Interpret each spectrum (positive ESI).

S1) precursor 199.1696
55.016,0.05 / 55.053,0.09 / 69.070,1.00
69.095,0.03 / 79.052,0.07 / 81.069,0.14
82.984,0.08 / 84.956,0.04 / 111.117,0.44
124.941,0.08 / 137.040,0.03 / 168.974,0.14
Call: Ion formula C12H23O2+; adduct and structure open. Estimated probability 1.00. Eluted at 982 s.
Fragment ions: m/z 111.117 C8H15+ (loss of C4H8O2) | m/z 81.069 C6H9+ | m/z 69.070 C5H9+ | m/z 55.053 C4H7+
Ranked candidates for C12H24O3 [M+H-H2O]+: 0.16 CC(C)C(=O)OCC(C)(C)C(O)C(C)C | 0.84 none of these

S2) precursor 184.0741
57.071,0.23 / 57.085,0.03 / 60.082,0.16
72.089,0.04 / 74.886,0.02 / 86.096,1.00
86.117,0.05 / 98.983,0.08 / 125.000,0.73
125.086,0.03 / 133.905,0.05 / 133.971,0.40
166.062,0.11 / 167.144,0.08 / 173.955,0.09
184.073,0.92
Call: Ion formula C5H15NO4P+; adduct and structure open. Estimated probability 0.98. Eluted at 1008 s.
Fragment ions: m/z 184.073 C5H15NO4P+ (precursor) | m/z 166.062 C5H13NO3P+ (loss of H2O) | m/z 125.000 C2H6O4P+ (loss of C3H9N) | m/z 98.983 H4O4P+ (loss of C5H11N) | m/z 86.096 C5H12N+ (loss of H3PO4) | m/z 60.082 C3H10N+ | m/z 57.071 C4H9+

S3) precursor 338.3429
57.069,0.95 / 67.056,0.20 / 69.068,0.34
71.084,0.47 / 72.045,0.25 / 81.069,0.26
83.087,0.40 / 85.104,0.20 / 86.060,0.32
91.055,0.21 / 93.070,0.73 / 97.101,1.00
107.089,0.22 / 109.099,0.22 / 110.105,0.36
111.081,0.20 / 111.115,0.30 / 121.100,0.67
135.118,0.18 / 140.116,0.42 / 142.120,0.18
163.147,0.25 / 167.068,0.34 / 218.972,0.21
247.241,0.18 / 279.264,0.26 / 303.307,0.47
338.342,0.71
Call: Ion formula C22H44NO+; adduct and structure open. Estimated probability 0.98. Eluted at 1011 s.
Fragment ions: m/z 338.342 C22H44NO+ (precursor) | m/z 303.307 C22H39+ (loss of H2O + NH3) | m/z 163.147 C12H19+ | m/z 135.118 C10H15+ | m/z 121.100 C9H13+ | m/z 111.081 C7H11O+ | m/z 97.101 C7H13+ | m/z 93.070 C7H9+ | m/z 91.055 C7H7+ | m/z 86.060 C4H8NO+ | m/z 83.087 C6H11+ | m/z 81.069 C6H9+ | m/z 72.045 C3H6NO+ | m/z 71.084 C5H11+ | m/z 57.069 C4H9+

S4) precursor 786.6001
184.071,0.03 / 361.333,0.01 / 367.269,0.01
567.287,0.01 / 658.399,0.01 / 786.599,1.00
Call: PC 36:2, C44H84NO8P, [M+H]+; phosphatidylcholine by its class-specific fragments. Eluted at 1017 s.
Fragment ions: m/z 786.599 C44H85NO8P+ (precursor) | m/z 361.333 C21H45O4+

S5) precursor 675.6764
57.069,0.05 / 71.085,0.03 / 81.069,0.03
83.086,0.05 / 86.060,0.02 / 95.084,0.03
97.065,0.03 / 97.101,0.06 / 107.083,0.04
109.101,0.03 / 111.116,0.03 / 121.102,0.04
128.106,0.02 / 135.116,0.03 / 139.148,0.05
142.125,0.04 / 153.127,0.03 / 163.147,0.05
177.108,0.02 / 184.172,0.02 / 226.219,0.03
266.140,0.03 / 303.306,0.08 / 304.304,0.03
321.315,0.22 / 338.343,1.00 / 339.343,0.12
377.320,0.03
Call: Ion formula C44H87N2O2+; adduct and structure open. Estimated probability 0.98. Eluted at 1019 s.
Fragment ions: m/z 338.343 C22H44NO+ | m/z 321.315 C22H41O+ | m/z 303.306 C22H39+ | m/z 163.147 C12H19+ | m/z 139.148 C10H19+ | m/z 121.102 C9H13+ | m/z 97.101 C7H13+ | m/z 83.086 C6H11+ | m/z 57.069 C4H9+

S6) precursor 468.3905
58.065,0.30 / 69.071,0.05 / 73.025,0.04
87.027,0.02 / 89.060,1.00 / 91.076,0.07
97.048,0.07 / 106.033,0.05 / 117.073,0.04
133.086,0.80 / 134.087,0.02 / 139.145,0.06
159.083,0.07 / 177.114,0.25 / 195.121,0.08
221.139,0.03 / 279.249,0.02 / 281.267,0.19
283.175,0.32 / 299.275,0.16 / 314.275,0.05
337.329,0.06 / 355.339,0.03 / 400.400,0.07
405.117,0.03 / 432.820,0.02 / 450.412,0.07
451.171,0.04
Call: Ion formula C24H54NO7+; adduct and structure open. Estimated probability 0.95. Eluted at 1038 s.
Fragment ions: m/z 283.175 C12H27O7+ | m/z 195.121 C8H19O5+ | m/z 91.076 C4H11O2+ | m/z 69.071 C5H9+

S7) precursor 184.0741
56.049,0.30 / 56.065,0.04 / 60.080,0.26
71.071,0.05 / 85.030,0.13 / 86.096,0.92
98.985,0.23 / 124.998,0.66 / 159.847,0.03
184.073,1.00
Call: [M]+ of C5H15NO4P: Phosphocholine, C[N+](C)(C)CCOP(=O)([O-])O. Estimated probability 0.95. Eluted at 1051 s.
Fragment ions: m/z 184.073 C5H15NO4P+ (precursor) | m/z 124.998 C2H6O4P+ (loss of C3H9N) | m/z 98.985 H4O4P+ (loss of C5H11N) | m/z 86.096 C5H12N+ (loss of H3PO4) | m/z 60.080 C3H10N+ protonated trimethylamine | m/z 56.049 C3H6N+
Ranked candidates for C5H14NO4P [M]+: 0.95 Phosphocholine, C[N+](C)(C)CCOP(=O)([O-])O | 0.05 none of these

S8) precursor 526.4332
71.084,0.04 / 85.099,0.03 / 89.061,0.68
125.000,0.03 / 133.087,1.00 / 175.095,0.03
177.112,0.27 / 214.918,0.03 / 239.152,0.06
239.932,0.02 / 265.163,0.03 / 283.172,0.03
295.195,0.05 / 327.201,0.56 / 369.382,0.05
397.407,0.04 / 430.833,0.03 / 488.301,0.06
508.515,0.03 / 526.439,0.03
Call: Ion C27H60NO8+, likely [M+NH4]+ of C27H56O8; structure open. Estimated probability 0.97. Eluted at 1061 s.
Fragment ions: m/z 327.201 C14H31O8+
Ranked candidates for C27H56O8 [M+NH4]+: 0.19 CCCCCCCCCCCCCOCCOCCOCCOCCOCCOCCOCCO | 0.10 CCCCCCCCCCCC(C)OCCOCCOCCOCCOCCOCCOCCO (in silico) | 0.71 none of these

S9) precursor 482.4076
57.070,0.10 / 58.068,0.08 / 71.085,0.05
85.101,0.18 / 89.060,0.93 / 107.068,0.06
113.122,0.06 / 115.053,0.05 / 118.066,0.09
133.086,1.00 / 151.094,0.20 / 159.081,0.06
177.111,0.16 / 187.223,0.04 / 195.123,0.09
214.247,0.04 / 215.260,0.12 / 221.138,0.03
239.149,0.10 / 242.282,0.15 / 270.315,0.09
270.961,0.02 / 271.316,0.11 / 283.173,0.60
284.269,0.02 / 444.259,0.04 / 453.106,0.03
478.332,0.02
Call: Ion C25H56NO7+, likely [M+NH4]+ of C25H52O7; structure open. Likely class: Organooxygen compounds. Estimated probability 0.93. Eluted at 1061 s.
Fragment ions: m/z 283.173 C12H27O7+ | m/z 270.315 C18H40N+ | m/z 242.282 C16H36N+ | m/z 239.149 C10H23O6+ | m/z 195.123 C8H19O5+ | m/z 159.081 C11H11O+ | m/z 115.053 C9H7+ | m/z 85.101 C6H13+ | m/z 71.085 C5H11+ | m/z 57.070 C4H9+
Ranked candidates for C25H52O7 [M+NH4]+: 0.50 CCCCCCCCCCCCCOCCOCCOCCOCCOCCOCCO | 0.50 none of these

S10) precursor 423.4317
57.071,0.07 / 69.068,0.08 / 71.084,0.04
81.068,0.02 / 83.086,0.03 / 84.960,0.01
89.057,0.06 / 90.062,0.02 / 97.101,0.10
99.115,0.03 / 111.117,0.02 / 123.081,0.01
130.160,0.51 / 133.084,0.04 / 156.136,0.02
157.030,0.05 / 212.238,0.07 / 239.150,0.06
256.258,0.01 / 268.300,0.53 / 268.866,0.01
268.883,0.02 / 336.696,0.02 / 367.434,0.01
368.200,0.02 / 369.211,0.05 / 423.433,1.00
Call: Ion C27H55N2O+, likely [M+H]+ of C27H54N2O; structure open. Estimated probability 0.92. Eluted at 1064 s.
Fragment ions: m/z 423.433 C27H55N2O+ (precursor) | m/z 268.300 C18H38N+ | m/z 212.238 C14H30N+ | m/z 130.160 C8H20N+ | m/z 111.117 C8H15+ | m/z 97.101 C7H13+ | m/z 83.086 C6H11+ | m/z 71.084 C5H11+ | m/z 57.071 C4H9+
Ranked candidates for C27H54N2O [M+H]+: 0.22 CCCCCCCCC=CCCCCCCCCNC(=O)NCCCCCCCC (in silico) | 0.78 none of these

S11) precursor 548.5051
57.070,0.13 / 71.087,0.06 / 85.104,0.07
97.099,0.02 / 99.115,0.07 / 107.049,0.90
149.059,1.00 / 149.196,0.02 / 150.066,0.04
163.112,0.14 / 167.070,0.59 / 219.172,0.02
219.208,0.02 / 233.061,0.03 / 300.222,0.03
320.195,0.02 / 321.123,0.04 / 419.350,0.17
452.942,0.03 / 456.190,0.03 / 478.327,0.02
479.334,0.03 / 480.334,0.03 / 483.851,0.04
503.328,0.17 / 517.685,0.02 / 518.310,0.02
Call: Irganox 1076, CCCCCCCCCCCCCCCCCCOC(=O)CCc1cc(C(C)(C)C)c(O)c(C(C)(C)C)c1 or a close isomer (C35H62O3, [M+NH4]+). Likely class: Fatty Acyls. Estimated probability 0.90. Eluted at 1069 s.
Fragment ions: m/z 419.350 C27H47O3+ | m/z 167.070 C9H11O3+ | m/z 163.112 C11H15O+ | m/z 149.059 C9H9O2+ | m/z 107.049 C7H7O+ | m/z 99.115 C7H15+ | m/z 57.070 C4H9+
Ranked candidates for C35H62O3 [M+NH4]+: 0.40 Irganox 1076, CCCCCCCCCCCCCCCCCCOC(=O)CCc1cc(C(C)(C)C)c(O)c(C(C)(C)C)c1 | 0.60 none of these

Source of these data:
Mass spectrometer: 6545 Q-TOF LC/MS
Run type: blank
Study: Untargeted metabolomics of mice BALF (treatment of ARDS with EVs) (POS mode 1E4 1E3)
Tags: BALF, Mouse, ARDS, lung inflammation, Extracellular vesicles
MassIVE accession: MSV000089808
